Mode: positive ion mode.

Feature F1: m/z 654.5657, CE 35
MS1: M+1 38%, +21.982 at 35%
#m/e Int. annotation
89.0595 232
95.0852 289 C7H11+
165.0904 448 C10H13O2+
219.8615 201
261.2202 244 C18H29O+
313.2735 999 C19H37O3+
335.2575 526 C21H35O3+
427.1289 195
451.0549 193
573.4865 539 C37H65O4+ (loss of C2H11NO2)
Annotation?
Best ion formula, uncertain: C39H76NO6+. (p = 0.66). Retention 5.5 min.

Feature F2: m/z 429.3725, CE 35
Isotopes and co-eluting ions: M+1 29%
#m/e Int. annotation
149.0958 99 C10H13O+
159.1167 42 C12H15+
163.1115 193 C11H15O+
165.0907 999 C10H13O2+
175.1113 55 C12H15O+
177.0907 159 C11H13O2+
191.1063 138 C12H15O2+
205.1218 117 C13H17O2+
219.1372 51 C14H19O2+
429.3720 760 C29H49O2+ precursor
Best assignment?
Composition C29H49O2+; not identified further. Likely class: Prenol lipids. (p = 0.98). Retention 5.5 min.

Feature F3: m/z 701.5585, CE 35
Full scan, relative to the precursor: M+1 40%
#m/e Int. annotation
86.0968 78 C5H12N+
125.0004 52 C2H6O4P+
184.0743 999 C12H10NO+
701.5637 44 C39H78N2O6P+ precursor
Identity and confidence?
Ion C39H78N2O6P+, likely [M+H]+ of C39H77N2O6P; structure open. (p = 1.00). Retention 5.5 min.

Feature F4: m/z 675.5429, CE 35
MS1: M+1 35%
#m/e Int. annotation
86.0961 89 C5H12N+
87.0438 35
89.0594 50
124.9994 52 C2H6O4P+
133.0855 74
184.0731 999 C5H15NO4P+
225.2002 32
372.9490 31
428.0111 34
587.4177 48
Annotation?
Lipid: SM 32:1;O2 (C37H75N2O6P, [M+H]+). Retention 5.5 min.

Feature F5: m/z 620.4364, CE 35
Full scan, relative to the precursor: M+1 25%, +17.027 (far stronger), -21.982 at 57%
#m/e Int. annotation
89.0594 348 C4H9O2+
121.0643 149 C8H9O+
133.0858 351
227.2003 233 C14H27O2+
233.1898 150 C16H25O+
277.2159 308 C18H29O2+
441.6800 143
491.2848 158 C24H43O10+
603.4082 480 C32H59O10+ (loss of NH3)
620.4382 999 C32H62NO10+ precursor
Which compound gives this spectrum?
Ion C32H62NO10+, likely [M+NH4]+ of C32H58O10; structure open. (p = 0.93). Retention 5.5 min.
Candidates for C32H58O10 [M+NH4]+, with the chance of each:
- Igepal CA, CC(C)(C)CC(C)(C)c1ccc(OCCOCCOCCOCCOCCOCCOCCOCCOCCO)cc1, p=36%
- CCCCCCCCc1ccc(OCCOCCOCCOCCOCCOCCOCCOCCOCCO)cc1, p=17%
- CCCCCCCCc1ccccc1OCCOCCOCCOCCOCCOCCOCCOCCOCCO, p=3%
- none of these, p=44%

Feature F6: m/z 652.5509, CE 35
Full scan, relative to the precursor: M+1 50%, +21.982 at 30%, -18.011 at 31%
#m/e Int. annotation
89.0595 327
95.0853 293 C7H11+
109.1009 216 C8H13+
261.2211 380 C18H29O+
277.2159 183 C18H29O2+
335.2572 788 C21H35O3+
339.2894 999 C21H39O3+
589.4803 524 C37H65O5+ (loss of C2H9NO)
599.5023 832 C39H67O4+ (loss of 2 H2O + NH3)
617.5128 739 C39H69O5+ (loss of H2O + NH3)
What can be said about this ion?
Composition C39H74NO6+; not identified further. Likely class: Glycerolipids. (p = 0.92). Retention 5.5 min.

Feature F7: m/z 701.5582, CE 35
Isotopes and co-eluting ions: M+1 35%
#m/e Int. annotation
86.0968 83 C5H12N+
125.0004 54 C2H6O4P+
184.0743 999 C12H10NO+
701.5632 36 C39H78N2O6P+ precursor
Which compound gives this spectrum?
Lipid SM 34:2;O2 (C39H77N2O6P, [M+H]+); chains and positions are not fixed. (p = 0.97). Retention 5.5 min.

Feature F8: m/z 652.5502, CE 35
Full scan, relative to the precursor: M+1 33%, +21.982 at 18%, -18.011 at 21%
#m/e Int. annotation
81.0696 273 C6H9+
93.0697 208 C7H9+
95.0852 308 C7H11+
243.2104 279 C18H27+
261.2207 399 C18H29O+
335.2577 532 C21H35O3+
339.2892 999 C21H39O3+
589.4824 587 C37H65O5+ (loss of C2H9NO)
599.5018 545 C39H67O4+ (loss of 2 H2O + NH3)
617.5123 418 C39H69O5+ (loss of H2O + NH3)
Identity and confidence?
Composition C39H74NO6+; not identified further. Likely class: Glycerolipids. (p = 0.92). Retention 5.6 min.

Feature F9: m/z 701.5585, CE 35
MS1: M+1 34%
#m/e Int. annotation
86.0968 77 C5H12N+
125.0004 52
184.0744 999 C12H10NO+
701.5644 38 C39H78N2O6P+ precursor
Annotation?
Lipid SM 34:2;O2 (C39H77N2O6P, [M+H]+); chains and positions are not fixed. (p = 0.97). Retention 5.6 min.

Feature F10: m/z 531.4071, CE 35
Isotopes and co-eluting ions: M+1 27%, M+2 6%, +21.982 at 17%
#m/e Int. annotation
71.0853 146 C5H11+
73.0281 166 C3H5O2+
77.0053 59 C2H5OS+
85.1009 96 C6H13+
97.1009 68 C7H13+
105.0001 999 C3H5O2S+
111.1165 60 C8H15+
273.1878 76 C15H29O2S+
291.1981 68 C15H31O3S+
345.2091 205 C18H33O4S+
What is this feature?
[M+H]+ of C30H58O5S; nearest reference C(CSCCC(=O)OCCCCCCCCCCCC)C(=O)OCCCCCCC(O)CCCCC, or a close isomer. Chain, branch and double-bond positions are not determined. Retention 5.6 min.

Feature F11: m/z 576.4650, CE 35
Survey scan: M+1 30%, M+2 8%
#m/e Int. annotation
73.0282 159 C3H5O2+
85.1009 125 C6H13+
97.1009 100 C7H13+
105.0002 999 C3H5O2S+
111.1165 66 C8H15+
123.0107 70 C3H7O3S+
273.1879 154 C15H29O2S+
291.1984 144 C15H31O3S+
345.2093 305
531.4073 703 C30H59O5S+ (loss of C2H7N)
Which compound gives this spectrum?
Ion C32H66NO5S+, likely [M+NH4]+ of C32H62O5S; structure open. (p = 0.95). Retention 5.6 min.

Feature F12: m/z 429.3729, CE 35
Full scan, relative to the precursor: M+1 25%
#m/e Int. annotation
80.0978 83
149.0958 92 C10H13O+
153.1525 74
163.1116 154 C11H15O+
165.0906 999 C10H13O2+
177.0907 175 C11H13O2+
205.1222 138 C13H17O2+
219.1377 121 C14H19O2+
268.1522 84
429.3729 600 C29H49O2+ precursor
Which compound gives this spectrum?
Composition C29H49O2+; not identified further. Likely class: Prenol lipids. (p = 0.98). Retention 5.6 min.
Candidates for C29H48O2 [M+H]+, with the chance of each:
- Cc1c(C)c2c(c(C)c1O)CCC(C)(C=CCC(C)CCCC(C)CCCC(C)C)O2, p=26%
- none of these, p=74%

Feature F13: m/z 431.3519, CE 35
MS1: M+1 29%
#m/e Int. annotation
71.0854 89 C5H11+
137.0595 106 C8H9O2+
151.0751 286 C9H11O2+
165.0544 142 C9H9O3+
165.0908 123 C10H13O2+
167.0700 999 C9H11O3+
189.0908 99 C12H13O2+
193.0855 110 C11H13O3+
207.1013 179 C12H15O3+
431.3518 855 C28H47O3+ precursor
Annotation?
Composition C28H47O3+; not identified further. (p = 0.99). Retention 5.6 min.

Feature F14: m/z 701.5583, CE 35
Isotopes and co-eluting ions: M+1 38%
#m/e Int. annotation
86.0968 82 C5H12N+
125.0004 46 C2H6O4P+
184.0743 999 C12H10NO+
Annotation?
Lipid SM 34:2;O2 (C39H77N2O6P, [M+H]+); chains and positions are not fixed. (p = 0.97). Retention 5.6 min.

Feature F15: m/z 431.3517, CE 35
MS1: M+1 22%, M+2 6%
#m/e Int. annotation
71.0854 103 C5H11+
151.0750 294 C9H11O2+
165.0542 116 C9H9O3+
165.0908 95 C10H13O2+
167.0699 999 C9H11O3+
189.0906 88 C12H13O2+
193.0855 135 C11H13O3+
207.1012 185 C12H15O3+
221.1168 91 C13H17O3+
431.3516 693 C28H47O3+ precursor
Which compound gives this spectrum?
Composition C28H47O3+; not identified further. Likely class: Prenol lipids. (p = 0.99). Retention 5.7 min.

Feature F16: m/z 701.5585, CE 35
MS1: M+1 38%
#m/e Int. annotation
86.0968 83 C5H12N+
125.0004 69 C2H6O4P+
184.0743 999 C12H10NO+
701.5612 56 C39H78N2O6P+ precursor
Best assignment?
Lipid SM 34:2;O2 (C39H77N2O6P, [M+H]+); chains and positions are not fixed. (p = 0.95). Retention 5.7 min.

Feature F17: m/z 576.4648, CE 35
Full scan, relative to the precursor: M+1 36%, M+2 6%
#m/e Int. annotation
73.0281 153 C3H5O2+
77.0052 51 C2H5OS+
85.1008 118 C6H13+
97.1008 78 C7H13+
105.0000 999 C3H5O2S+
111.1164 71 C8H15+
273.1877 73 C15H29O2S+
291.1980 70 C15H31O3S+
345.2091 154
531.4070 347 C30H59O5S+ (loss of C2H7N)
What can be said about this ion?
Composition C32H66NO5S+; not identified further. Likely class: Carboxylic acids and derivatives. (p = 0.96). Retention 5.7 min.

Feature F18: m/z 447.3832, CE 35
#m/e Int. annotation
71.0852 111 C5H11+
89.0596 103
133.0860 75
135.0799 251 C9H11O+
163.1115 87 C11H15O+
165.0906 999 C10H13O2+
219.1369 85 C14H19O2+
281.0487 71
429.3727 518 C29H49O2+ (loss of H2O)
447.3834 492 C29H51O3+ precursor
Annotation?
Composition C29H51O3+; not identified further. Likely class: Prenol lipids. (p = 0.98). Retention 5.7 min.

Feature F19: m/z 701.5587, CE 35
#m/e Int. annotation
86.0968 90 C5H12N+
89.0599 41
125.0004 72 C2H6O4P+
184.0742 999 C12H10NO+
701.5600 44 C39H78N2O6P+ precursor
Best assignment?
Fragments are those of a sphingomyelin. Mass fits SM 34:2;O2, C39H77N2O6P, as [M+H]+. Retention 5.7 min.

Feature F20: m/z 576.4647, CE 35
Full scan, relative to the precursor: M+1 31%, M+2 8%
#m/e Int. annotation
73.0283 166 C3H5O2+
85.1011 121 C6H13+
97.1011 87 C7H13+
105.0004 999 C3H5O2S+
111.1167 73 C8H15+
123.0109 62 C3H7O3S+
273.1881 144 C15H29O2S+
291.1986 134 C15H31O3S+
345.2094 338
531.4069 789 C30H59O5S+ (loss of C2H7N)
Annotation?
Ion C32H66NO5S+, likely [M+NH4]+ of C32H62O5S; structure open. Likely class: Carboxylic acids and derivatives. (p = 0.95). Retention 5.8 min.

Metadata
Organism or sample type: Homo sapiens
Mass spectrometer: Obitrap ID-X Tribrid
Study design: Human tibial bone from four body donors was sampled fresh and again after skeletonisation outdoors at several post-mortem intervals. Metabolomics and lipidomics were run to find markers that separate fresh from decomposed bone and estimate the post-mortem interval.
Run details: method: reversed-phase C18, positive ESI, lipidomics; decomposition stage: Fresh; clinical group: deceased body donor; material: tibial bone; time: 2-10 days (fresh, pre-placement)
Dataset: The “ForensOMICS” approach to forensic post-mortem interval estimation: combining metabolomics, lipidomics and proteomics for the analysis human skeletal remains
